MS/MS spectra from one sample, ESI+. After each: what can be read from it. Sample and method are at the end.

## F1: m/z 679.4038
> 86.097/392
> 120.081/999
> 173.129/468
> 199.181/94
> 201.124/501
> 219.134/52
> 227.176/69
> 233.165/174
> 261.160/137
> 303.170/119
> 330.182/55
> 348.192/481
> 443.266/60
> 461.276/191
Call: Ion C33H55N6O9+, likely [M+H]+ of C33H54N6O9; structure open. Class: Polypeptides. (p = 0.99). Observed at 3.2 min.
Peak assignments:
- 86.097 = C5H12N+
- 120.081 = C8H10N+
- 173.129 = C8H17N2O2+
- 199.181 = C11H23N2O+
- 201.124 = C9H17N2O3+
- 227.176 = C12H23N2O2+
- 233.165 = C14H21N2O+
- 261.160 = C15H21N2O2+
- 303.170 = C17H23N2O3+
- 330.182 = C18H24N3O3+
- 348.192 = C18H26N3O4+

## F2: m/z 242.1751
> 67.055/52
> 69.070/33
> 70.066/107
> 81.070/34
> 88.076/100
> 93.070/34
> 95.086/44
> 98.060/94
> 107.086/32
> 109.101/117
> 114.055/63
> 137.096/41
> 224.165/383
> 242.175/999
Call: Ion formula C13H24NO3+; adduct and structure open. (p = 1.00). Observed at 3.4 min.
Peak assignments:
- 67.055 = C5H7+ (C8H17NO3 lost)
- 69.070 = C5H9+ (C8H15NO3 lost)
- 70.066 = C4H8N+ (C9H16O3 lost)
- 81.070 = C6H9+ (C7H15NO3 lost)
- 88.076 = C4H10NO+ (C9H14O2 lost)
- 93.070 = C7H9+ (C6H15NO3 lost)
- 95.086 = C7H11+ (C6H13NO3 lost)
- 98.060 = C5H8NO+ (C8H16O2 lost)
- 107.086 = C8H11+ (C5H13NO3 lost)
- 109.101 = C8H13+ (C5H11NO3 lost)
- 114.055 = C5H8NO2+ (C8H16O lost)
- 137.096 = C9H13O+ (C4H11NO2 lost)
- 224.165 = C13H22NO2+ (H2O lost)
- 242.175 = C13H24NO3+ (precursor)

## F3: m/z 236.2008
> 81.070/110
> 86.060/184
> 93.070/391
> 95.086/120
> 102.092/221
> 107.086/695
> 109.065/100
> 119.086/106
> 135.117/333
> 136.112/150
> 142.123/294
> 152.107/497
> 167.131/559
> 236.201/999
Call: Ion formula C15H26NO+; adduct and structure open. (p = 0.99). Observed at 3.4 min.
Peak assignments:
- 81.070 = C6H9+ (C9H17NO lost)
- 86.060 = C4H8NO+ (C11H18 lost)
- 93.070 = C7H9+ (C8H17NO lost)
- 95.086 = C7H11+ (C8H15NO lost)
- 102.092 = C5H12NO+ (C10H14 lost)
- 107.086 = C8H11+ (C7H15NO lost)
- 109.065 = C7H9O+ (C8H17N lost)
- 119.086 = C9H11+ (C6H15NO lost)
- 135.117 = C10H15+ (C5H11NO lost)
- 136.112 = C9H14N+ (C6H12O lost)
- 142.123 = C8H16NO+ (C7H10 lost)
- 152.107 = C9H14NO+ (C6H12 lost)
- 236.201 = C15H26NO+ (precursor)

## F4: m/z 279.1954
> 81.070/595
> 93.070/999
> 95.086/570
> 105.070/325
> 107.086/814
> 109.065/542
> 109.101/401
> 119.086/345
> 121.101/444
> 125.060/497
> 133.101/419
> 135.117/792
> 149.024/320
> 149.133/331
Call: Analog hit: FA 18:4 | [M+H]+ | delta +1.9793 | +O -CH2. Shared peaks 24, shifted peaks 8. Likely C17H26O3, observed as [M+H]+. The scaffold is a hypothesis. Observed at 3.6 min.
Peak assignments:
- 81.070 = C6H9+ (C11H18O3 lost)
- 93.070 = C7H9+ (C10H18O3 lost)
- 95.086 = C7H11+ (C10H16O3 lost)
- 105.070 = C8H9+ (C9H18O3 lost)
- 107.086 = C8H11+ (C9H16O3 lost)
- 109.065 = C7H9O+ (C10H18O2 lost)
- 109.101 = C8H13+ (C9H14O3 lost)
- 119.086 = C9H11+ (C8H16O3 lost)
- 125.060 = C7H9O2+ (C10H18O lost)
- 135.117 = C10H15+ (C7H12O3 lost)
- 149.133 = C11H17+ (C6H10O3 lost)

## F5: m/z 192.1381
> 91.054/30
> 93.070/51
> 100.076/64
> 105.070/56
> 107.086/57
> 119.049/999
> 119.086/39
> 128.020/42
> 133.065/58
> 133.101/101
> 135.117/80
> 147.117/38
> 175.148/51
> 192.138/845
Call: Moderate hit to DEET, CCN(CC)C(=O)c1cccc(C)c1; C12H17NO as [M+H]+. The formula is firmer than the structure. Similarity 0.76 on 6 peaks. Observed at 4.0 min.
Peak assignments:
- 91.054 = C7H7+ (C5H11NO lost)
- 100.076 = C5H10NO+ (C7H8 lost)
- 105.070 = C8H9+ (C4H9NO lost)
- 119.049 = C8H7O+ (C4H11N lost)
- 133.065 = C9H9O+ (C3H9N lost)
- 192.138 = C12H18NO+ (precursor)

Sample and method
Source: Homo sapiens
Instrument: Q Exactive
This injection: clinical group: healthy; extract: ethanol-water (9:1); method: C18 positive ESI, Q Exactive; material: oral cavity
Title: Amerindians UrbanizationGradient
